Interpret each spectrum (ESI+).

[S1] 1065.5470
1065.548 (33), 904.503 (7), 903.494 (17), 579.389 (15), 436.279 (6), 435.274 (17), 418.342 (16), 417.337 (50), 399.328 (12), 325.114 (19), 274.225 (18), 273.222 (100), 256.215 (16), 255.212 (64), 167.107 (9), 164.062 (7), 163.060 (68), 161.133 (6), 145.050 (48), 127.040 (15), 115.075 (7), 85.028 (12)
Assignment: Tomatoside A, CC(CCC1(O)OC2CC3C4CCC5CC(OC6OC(CO)C(OC7OC(CO)C(O)C(O)C7OC7OC(CO)C(O)C(O)C7O)C(O)C6O)CCC5(C)C4CCC3(C)C2C1C)COC1OC(CO)C(O)C(O)C1O or a close isomer (C51H86O24, [M+H-H2O]+). It comes off at 4.7 min.
Annotated peaks: 85.028 C4H5O2+; 115.075 C6H11O2+; 127.040 C6H7O3+; 145.050 C6H9O4+; 161.133 C12H17+; 163.060 C6H11O5+; 167.107 C10H15O2+; 273.222 C19H29O+; 325.114 C12H21O10+; 417.337 C27H45O3+; 435.274 C25H39O6+; 903.494 C45H75O18+ (C6H10O5 lost); 1065.548 precursor

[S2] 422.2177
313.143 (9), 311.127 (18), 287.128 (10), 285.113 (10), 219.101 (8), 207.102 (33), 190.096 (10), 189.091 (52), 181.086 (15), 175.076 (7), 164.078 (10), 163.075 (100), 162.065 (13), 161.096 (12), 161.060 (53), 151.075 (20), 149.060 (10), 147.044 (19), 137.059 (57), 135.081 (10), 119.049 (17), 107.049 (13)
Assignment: Ion C22H32NO7+, likely [M+NH4]+ of C22H28O7; structure open. It comes off at 3.8 min.
Annotated peaks: 107.049 C7H7O+; 119.049 C8H7O+; 135.081 C9H11O+; 137.059 C8H9O2+; 147.044 C9H7O2+; 149.060 C9H9O2+; 151.075 C9H11O2+; 161.060 C10H9O2+; 161.096 C11H13O+; 163.075 C10H11O2+; 175.076 C11H11O2+; 181.086 C10H13O3+; 189.091 C12H13O2+; 207.102 C12H15O3+; 287.128 C17H19O4+ (C5H13NO3 lost); 311.127 C19H19O4+ (C3H13NO3 lost); 313.143 C19H21O4+ (C3H11NO3 lost)

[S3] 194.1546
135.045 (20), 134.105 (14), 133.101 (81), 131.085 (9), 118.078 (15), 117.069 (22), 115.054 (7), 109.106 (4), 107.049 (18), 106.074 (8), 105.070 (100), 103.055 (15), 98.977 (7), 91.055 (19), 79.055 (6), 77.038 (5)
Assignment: Composition C12H20NO+; not identified further. Class: Prenol lipids. It comes off at 4.0 min.
Annotated peaks: 77.038 C6H5+ (C6H15NO lost); 79.055 C6H7+ (C6H13NO lost); 91.055 C7H7+ (C5H13NO lost); 103.055 C8H7+ (C4H13NO lost); 105.070 C8H9+ (C4H11NO lost); 107.049 C7H7O+ (C5H13N lost); 117.069 C9H9+ (C3H11NO lost); 118.078 C9H10+•; 131.085 C10H11+ (C2H9NO lost); 133.101 C10H13+ (C2H7NO lost)

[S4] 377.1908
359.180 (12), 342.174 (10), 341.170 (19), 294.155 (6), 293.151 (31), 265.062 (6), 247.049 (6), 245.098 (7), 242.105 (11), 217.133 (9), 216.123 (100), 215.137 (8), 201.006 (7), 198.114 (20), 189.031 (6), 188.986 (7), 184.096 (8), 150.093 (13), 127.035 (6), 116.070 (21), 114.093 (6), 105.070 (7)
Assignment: Ion C16H29N2O8+, likely [M+H]+ of C16H28N2O8; structure open. It comes off at 1.0 min.
Chance of each structure for C16H28N2O8 [M+H]+: CC(C)C(NCC(=O)C(O)C(O)C(O)CO)C(=O)N1CCCC1C(=O)O (in silico): 14%; other: 86%
Annotated peaks: 105.070 C8H9+; 116.070 C5H10NO2+; 184.096 C9H14NO3+ (C7H15NO5 lost); 216.123 C10H18NO4+ (C6H11NO4 lost); 242.105 C14H14N2O2+•; 245.098 C6H17N2O8+ (C10H12 lost); 341.170 C16H25N2O6+ (2 H2O lost)

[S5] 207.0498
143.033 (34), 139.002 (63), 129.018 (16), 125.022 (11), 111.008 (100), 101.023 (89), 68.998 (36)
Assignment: Ion C7H11O7+, likely [M+H]+ of C7H10O7; structure open. Class: Carboxylic acids and derivatives. It comes off at 0.6 min.
Chance of each structure for C7H10O7 [M+H]+: 2-hydroxy-2-(2-methoxy-2-oxoethyl)butanedioic acid, COC(=O)CC(O)(CC(=O)O)C(=O)O: 37%; 3-Hydroxy-3-(methoxycarbonyl)pentanedioic acid, COC(=O)C(O)(CC(=O)O)CC(=O)O: 6%; other: 57%
Annotated peaks: 68.998 C3HO2+ (C4H10O5 lost); 101.023 C4H5O3+ (C3H6O4 lost); 111.008 C5H3O3+ (C2H8O4 lost); 125.022 C6H5O3+ (CH6O4 lost); 129.018 C5H5O4+ (C2H6O3 lost); 143.033 C6H7O4+ (CH2O2 + H2O lost)

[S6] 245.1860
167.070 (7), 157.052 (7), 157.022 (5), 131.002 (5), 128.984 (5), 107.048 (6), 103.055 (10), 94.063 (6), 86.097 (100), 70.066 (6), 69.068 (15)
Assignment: Ion C12H25N2O3+, likely [M+H]+ of C12H24N2O3; structure open. Class: Carboxylic acids and derivatives. It comes off at 3.4 min.
Chance of each structure for C12H24N2O3 [M+H]+: H-Leu-Ile-OH, CCC(C)C(NC(=O)C(N)CC(C)C)C(=O)O: 9%; Leucylleucine, CC(C)CC(N)C(=O)NC(CC(C)C)C(=O)O: 6%; H-Ile-Leu-OH, CCC(C)C(N)C(=O)NC(CC(C)C)C(=O)O: 4%; Isoleucylisoleucine, CCC(C)C(N)C(=O)NC(C(=O)O)C(C)CC: 3%; other: 78%
Annotated peaks: 70.066 C4H8N+ (C8H17NO3 lost); 86.097 C5H12N+ (C7H13NO3 lost)

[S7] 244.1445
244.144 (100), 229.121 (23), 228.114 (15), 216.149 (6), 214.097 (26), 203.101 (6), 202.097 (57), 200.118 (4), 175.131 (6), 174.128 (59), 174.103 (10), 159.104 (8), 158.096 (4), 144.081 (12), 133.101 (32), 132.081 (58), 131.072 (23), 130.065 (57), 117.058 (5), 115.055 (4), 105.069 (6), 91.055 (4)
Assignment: Ion C14H18N3O+, likely [M+H]+ of C14H17N3O; structure open. It comes off at 4.9 min.
Chance of each structure for C14H17N3O [M+H]+: CC(C)c1ccc(C=C2C(=O)N=C(N)N2C)cc1: 15%; other: 85%
Annotated peaks: 91.055 C7H7+ (C7H11N3O lost); 105.069 C8H9+ (C6H9N3O lost); 115.055 C9H7+ (C5H11N3O lost); 130.065 C9H8N+ (C5H10N2O lost); 131.072 C9H9N+•; 132.081 C9H10N+ (C5H8N2O lost); 133.101 C10H13+ (C4H5N3O lost); 144.081 C10H10N+ (C4H8N2O lost); 158.096 C11H12N+ (C3H6N2O lost); 159.104 C11H13N+•; 174.103 C10H12N3+ (C4H6O lost); 174.128 C12H16N+ (C2H2N2O lost); 200.118 C12H14N3+ (C2H4O lost); 202.097 C11H12N3O+ (C3H6 lost); 214.097 C12H12N3O+ (C2H6 lost); 216.149 C13H18N3+ (CO lost); 228.114 C13H14N3O+ (CH4 lost); 229.121 C13H15N3O+•; 244.144 precursor

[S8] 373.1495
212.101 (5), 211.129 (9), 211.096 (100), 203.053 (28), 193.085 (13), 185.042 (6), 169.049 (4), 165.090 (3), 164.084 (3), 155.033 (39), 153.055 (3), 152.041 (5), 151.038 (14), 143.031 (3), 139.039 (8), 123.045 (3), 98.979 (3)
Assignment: Ion C17H25O9+, likely [M+H]+ of C17H24O9; structure open. Class: Organooxygen compounds. It comes off at 4.8 min.
Chance of each structure for C17H24O9 [M+H]+: 1-[(3-methylbutanoyl)phloroglucinyl]-glucopyranoside, CC(C)CC(=O)c1c(O)cc(O)cc1OC1OC(CO)C(O)C(O)C1O: 7%; CC(C)CC(=O)c1c(O)cc(OC2OC(CO)C(O)C(O)C2O)cc1O (in silico): 5%; multifidol glucoside, CCC(C)C(=O)c1c(O)cc(O)cc1OC1OC(CO)C(O)C(O)C1O: 4%; other: 84%
Annotated peaks: 139.039 C7H7O3+; 155.033 C7H7O4+; 169.049 C8H9O4+; 193.085 C11H13O3+ (C6H12O6 lost); 211.096 C11H15O4+ (C6H10O5 lost)

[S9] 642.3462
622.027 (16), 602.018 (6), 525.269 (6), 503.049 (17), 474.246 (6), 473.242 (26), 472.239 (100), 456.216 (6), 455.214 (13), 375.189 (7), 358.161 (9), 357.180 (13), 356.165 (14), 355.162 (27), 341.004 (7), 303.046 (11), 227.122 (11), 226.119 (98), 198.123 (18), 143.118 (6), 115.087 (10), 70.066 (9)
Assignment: Ion C28H48N7O10+, likely [M+H]+ of C28H47N7O10; structure open. It comes off at 3.7 min.
Annotated peaks: 70.066 C4H8N+; 115.087 C5H11N2O+; 143.118 C7H15N2O+; 198.123 C9H16N3O2+; 226.119 C10H16N3O3+; 303.046 C10H11N2O9+; 355.162 C15H23N4O6+; 358.161 C15H24N3O7+; 455.214 C20H31N4O8+ (C8H17N3O2 lost); 472.239 C20H34N5O8+ (C8H14N2O2 lost)

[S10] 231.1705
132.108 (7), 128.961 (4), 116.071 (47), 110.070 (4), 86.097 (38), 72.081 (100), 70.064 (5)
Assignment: Ion C11H23N2O3+, likely [M+H]+ of C11H22N2O3; structure open. It comes off at 2.3 min.
Annotated peaks: 70.064 C4H8N+ (C7H15NO3 lost); 72.081 C4H10N+ (C7H13NO3 lost); 86.097 C5H12N+ (C6H11NO3 lost); 116.071 C5H10NO2+ (C6H13NO lost)

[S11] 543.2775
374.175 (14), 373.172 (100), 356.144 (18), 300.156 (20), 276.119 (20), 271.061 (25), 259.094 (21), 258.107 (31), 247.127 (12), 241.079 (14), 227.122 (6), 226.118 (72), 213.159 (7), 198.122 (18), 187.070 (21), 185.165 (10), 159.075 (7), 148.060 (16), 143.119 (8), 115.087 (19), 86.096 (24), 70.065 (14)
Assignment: Ion C23H39N6O9+, likely [M+H]+ of C23H38N6O9; structure open. It comes off at 3.2 min.
Chance of each structure for C23H38N6O9 [M+H]+: CCC(C)C(NC(=O)CN)C(=O)N1CCCC1C(=O)NC(CCC(N)=O)C(=O)NC(CCC(=O)O)C(=O)O (in silico): 12%; CC(C)CC(NC(=O)CN)C(=O)N1CCCC1C(=O)NC(CCC(N)=O)C(=O)NC(CCC(=O)O)C(=O)O (in silico): 9%; other: 79%
Annotated peaks: 70.065 C4H8N+; 86.096 C5H12N+; 115.087 C5H11N2O+; 143.119 C7H15N2O+; 148.060 C5H10NO4+; 185.165 C10H21N2O+; 198.122 C7H14N6O+•; 213.159 C11H21N2O2+; 241.079 C5H13N4O7+; 258.107 C8H14N6O4+•; 276.119 C10H18N3O6+; 300.156 C13H22N3O5+; 373.172 C15H25N4O7+ (C8H14N2O2 lost)

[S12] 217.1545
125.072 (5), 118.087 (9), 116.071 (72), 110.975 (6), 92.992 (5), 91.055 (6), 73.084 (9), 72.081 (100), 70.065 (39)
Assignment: Ion C10H21N2O3+, likely [M+H]+ of C10H20N2O3; structure open. Class: Carboxylic acids and derivatives. It comes off at 0.7 min.
Chance of each structure for C10H20N2O3 [M+H]+: Valylvaline, CC(C)C(N)C(=O)NC(C(=O)O)C(C)C: 16%; other: 84%
Annotated peaks: 70.065 C4H8N+ (C6H13NO3 lost); 72.081 C4H10N+ (C6H11NO3 lost); 91.055 C7H7+ (C3H14N2O3 lost); 116.071 C5H10NO2+ (C5H11NO lost)

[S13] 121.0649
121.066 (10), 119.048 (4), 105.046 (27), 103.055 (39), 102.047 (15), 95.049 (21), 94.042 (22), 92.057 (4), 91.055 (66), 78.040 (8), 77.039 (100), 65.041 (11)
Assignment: Composition C8H9O+; not identified further. It comes off at 0.4 min.
Annotated peaks: 77.039 C6H5+ (C2H4O lost); 91.055 C7H7+ (CH2O lost); 94.042 C6H6O+•; 95.049 C6H7O+ (C2H2 lost); 102.047 C8H6+•; 103.055 C8H7+ (H2O lost); 121.066 precursor

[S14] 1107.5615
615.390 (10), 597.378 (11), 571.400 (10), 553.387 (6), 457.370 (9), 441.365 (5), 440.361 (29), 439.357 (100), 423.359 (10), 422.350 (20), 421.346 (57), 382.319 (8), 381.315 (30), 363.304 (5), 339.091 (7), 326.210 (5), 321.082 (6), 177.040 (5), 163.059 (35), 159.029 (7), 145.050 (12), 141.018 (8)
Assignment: Level 3: C53H86O24 | [M+H]+ | C12CCC3(C)C(CC=C4C5CC(C)(C)C(O)C(OC6OCC(O)C(OC7OC(CO)C(O)C(O)C7O)C6O)C5(C)CCC43C)C1(C)CCC(OC1OC(C(=O)O)C(O)C(O)C1OC1OC(CO)C(O)C(O)C1O)C2(C)CO or isomer. (Lipids and lipid-like molecules / Prenol lipids). It comes off at 4.9 min.
Annotated peaks: 141.018 C6H5O4+; 145.050 C6H9O4+; 159.029 C6H7O5+; 163.059 C6H11O5+; 321.082 C12H17O10+; 339.091 C12H19O11+; 381.315 C27H41O+; 421.346 C30H45O+; 439.357 C30H47O2+; 615.390 C36H55O8+

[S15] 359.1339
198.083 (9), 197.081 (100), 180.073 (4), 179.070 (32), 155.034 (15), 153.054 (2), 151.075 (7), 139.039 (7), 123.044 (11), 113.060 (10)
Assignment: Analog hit: Phloracetophenone 4'-O-glucoside | CC(=O)c1c(O)cc(OC2OC(CO)C(O)C(O)C2O)cc1O | [M+H]+ | delta +28.0313 | +C2H4. That gives C16H22O9 ([M+H]+). The link is tentative. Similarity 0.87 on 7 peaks. It comes off at 4.5 min.
Annotated peaks: 113.060 C6H9O2+; 123.044 C7H7O2+; 151.075 C9H11O2+; 179.070 C10H11O3+ (C6H12O6 lost); 197.081 C10H13O4+ (C6H10O5 lost)

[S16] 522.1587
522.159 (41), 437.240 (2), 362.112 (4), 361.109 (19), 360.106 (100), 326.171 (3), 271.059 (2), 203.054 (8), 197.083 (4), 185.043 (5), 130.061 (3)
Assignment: Ion C22H29NNaO12+, likely [M+Na]+ of C22H29NO12; structure open. Class: Indoles and derivatives. It comes off at 3.7 min.
Chance of each structure for C22H29NO12 [M+Na]+: O=C(Cc1c[nH]c2ccccc12)OC1C(O)C(O)C(O)C(OC2OC(CO)C(O)C(O)C2O)C1O: 8%; O=C(Cc1c[nH]c2ccccc12)OC1C(OC2(CO)OC(CO)C(O)C2O)OC(CO)C(O)C1O (in silico): 5%; O=C(Cc1c[nH]c2ccccc12)OCC1OC(OC2(CO)OC(CO)C(O)C2O)C(O)C(O)C1O: 5%; other: 82%
Annotated peaks: 185.043 C6H10NaO5+; 203.054 C8H11O6+; 360.106 C16H19NNaO7+ (C6H10O5 lost); 522.159 precursor

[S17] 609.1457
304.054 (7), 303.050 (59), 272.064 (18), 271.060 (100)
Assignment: Composition C27H29O16+; not identified further. Class: Flavonoids. It comes off at 4.0 min.
Annotated peaks: 271.060 C15H11O5+; 303.050 C15H11O7+

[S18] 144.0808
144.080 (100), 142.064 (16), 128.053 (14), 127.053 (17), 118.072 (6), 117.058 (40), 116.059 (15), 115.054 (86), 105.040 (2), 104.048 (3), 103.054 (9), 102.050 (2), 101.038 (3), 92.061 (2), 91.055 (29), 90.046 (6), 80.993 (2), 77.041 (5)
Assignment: Composition C10H10N+; not identified further. This ion alone may not settle the call. It comes off at 2.1 min.
Annotated peaks: 103.054 C8H7+ (C2H3N lost); 115.054 C9H7+ (CH3N lost); 117.058 C8H7N+•; 144.080 precursor

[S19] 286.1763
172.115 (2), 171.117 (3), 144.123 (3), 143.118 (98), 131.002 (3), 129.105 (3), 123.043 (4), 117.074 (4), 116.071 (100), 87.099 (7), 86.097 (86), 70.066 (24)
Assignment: Ion C13H24N3O4+, likely [M+H]+ of C13H23N3O4; structure open. Class: Carboxylic acids and derivatives. It comes off at 3.2 min.
Chance of each structure for C13H23N3O4 [M+H]+: Gly-Ile-Pro, CCC(C)C(NC(=O)CN)C(=O)N1CCCC1C(=O)O: 46%; Gly-Leu-Pro, CC(C)CC(NC(=O)CN)C(=O)N1CCCC1C(=O)O: 4%; other: 50%
Annotated peaks: 70.066 C4H8N+; 86.097 C5H12N+; 116.071 C5H10NO2+ (C8H14N2O2 lost); 143.118 C7H15N2O+ (C6H9NO3 lost)

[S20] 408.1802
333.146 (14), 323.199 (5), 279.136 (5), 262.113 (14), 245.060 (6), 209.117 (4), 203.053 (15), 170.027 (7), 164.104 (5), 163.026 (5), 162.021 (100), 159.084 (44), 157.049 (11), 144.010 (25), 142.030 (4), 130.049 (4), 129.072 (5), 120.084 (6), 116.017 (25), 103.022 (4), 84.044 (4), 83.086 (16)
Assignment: Ion C16H30N3O7S+, likely [M+H]+ of C16H29N3O7S; structure open. It comes off at 3.4 min.
Chance of each structure for C16H29N3O7S [M+H]+: CCCC(CCO)SCC(NC(=O)CCC(N)C(=O)O)C(=O)NCC(=O)O: 30%; other: 70%
Annotated peaks: 83.086 C6H11+; 84.044 C4H6NO+; 116.017 C4H6NOS+; 120.084 C5H14NS+; 157.049 C7H9O4+; 159.084 C8H15OS+; 162.021 C5H8NO3S+; 164.104 C5H14N3O3+; 170.027 C7H8NO2S+; 203.053 C12H11OS+; 209.117 C12H17O3+ (C4H13N3O4S lost); 245.060 C9H13N2O4S+ (C7H17NO3 lost); 262.113 C14H18N2OS+•

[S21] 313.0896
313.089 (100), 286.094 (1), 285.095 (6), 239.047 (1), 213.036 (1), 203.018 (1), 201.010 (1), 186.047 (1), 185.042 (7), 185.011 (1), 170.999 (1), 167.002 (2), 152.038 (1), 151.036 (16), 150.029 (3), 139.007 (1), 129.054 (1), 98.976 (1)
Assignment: Ion C12H18NaO8+, likely [M+Na]+ of C12H18O8; structure open. It comes off at 1.4 min.
Chance of each structure for C12H18O8 [M+Na]+: 2,5-dimethyl-4-hydroxy-3(2H)-furanone beta-glucopyranoside, CC1=C(OC2OC(CO)C(O)C(O)C2O)C(=O)C(C)O1: 46%; CC1=C(OC2OC(CO)C(O)C(O)C2O)OC(C)C1=O: 4%; other: 50%
Annotated peaks: 129.054 C6H9O3+ (C6H9NaO5 lost); 151.036 C6H8NaO3+ (C6H10O5 lost); 185.042 C6H10NaO5+ (C6H8O3 lost); 203.018 C7H7O7+ (C5H11NaO lost); 213.036 C7H10NaO6+ (C5H8O2 lost); 285.095 C11H18NaO7+ (CO lost); 313.089 precursor

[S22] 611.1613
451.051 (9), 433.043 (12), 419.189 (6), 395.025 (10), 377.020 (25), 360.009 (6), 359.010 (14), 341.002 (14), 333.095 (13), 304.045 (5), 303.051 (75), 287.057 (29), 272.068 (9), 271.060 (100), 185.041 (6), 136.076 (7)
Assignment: Composition C27H31O16+; not identified further. It comes off at 4.0 min.
Annotated peaks: 271.060 C15H11O5+; 303.051 C15H11O7+; 359.010 C9H11O15+; 377.020 C9H13O16+; 395.025 C16H11O12+; 451.051 C19H15O13+ (C8H16O3 lost)

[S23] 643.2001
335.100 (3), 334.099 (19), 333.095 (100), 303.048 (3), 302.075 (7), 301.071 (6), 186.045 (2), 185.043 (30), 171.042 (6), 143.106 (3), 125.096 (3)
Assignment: Composition C30H36NaO14+; not identified further. It comes off at 4.0 min.
Annotated peaks: 171.042 C9H8NaO2+; 185.043 C6H10NaO5+; 301.071 C16H13O6+; 333.095 C15H18NaO7+

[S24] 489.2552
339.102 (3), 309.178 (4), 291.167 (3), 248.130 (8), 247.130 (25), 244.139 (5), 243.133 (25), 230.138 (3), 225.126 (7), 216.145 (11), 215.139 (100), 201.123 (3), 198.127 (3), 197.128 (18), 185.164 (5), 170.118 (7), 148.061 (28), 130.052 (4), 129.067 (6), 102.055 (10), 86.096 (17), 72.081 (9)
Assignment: Ion C21H37N4O9+, likely [M+H]+ of C21H36N4O9; structure open. Class: Polypeptides. It comes off at 3.1 min.
Chance of each structure for C21H36N4O9 [M+H]+: CC(C)CC(NC(=O)C(N)CCC(=O)O)C(=O)NC(C(=O)NC(CCC(=O)O)C(=O)O)C(C)C (in silico): 6%; CCC(C)C(NC(=O)C(N)CCC(=O)O)C(=O)NC(C(=O)NC(CCC(=O)O)C(=O)O)C(C)C (in silico): 4%; other: 90%
Annotated peaks: 72.081 C4H10N+; 86.096 C5H12N+; 102.055 C4H8NO2+; 129.067 C5H9N2O2+; 148.061 C5H10NO4+; 170.118 C9H16NO2+; 197.128 C10H17N2O2+; 215.139 C10H19N2O3+; 243.133 C11H19N2O4+; 247.130 C10H19N2O5+

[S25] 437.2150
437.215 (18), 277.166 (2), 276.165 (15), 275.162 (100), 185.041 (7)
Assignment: Ion C21H34NaO8+, likely [M+Na]+ of C21H34O8; structure open. It comes off at 5.0 min.
Annotated peaks: 185.041 C6H10NaO5+; 275.162 C15H24NaO3+ (C6H10O5 lost); 437.215 precursor

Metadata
Source given for the study: food metagenome
Mass spectrometer: maXis
Preparation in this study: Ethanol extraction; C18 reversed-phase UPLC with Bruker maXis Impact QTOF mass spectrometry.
Method: C18 RP-UPLC, Bruker maXis Impact QTOF
Material: food
Extract: ethanol
Dataset: ONR - Human Diet - QTOF
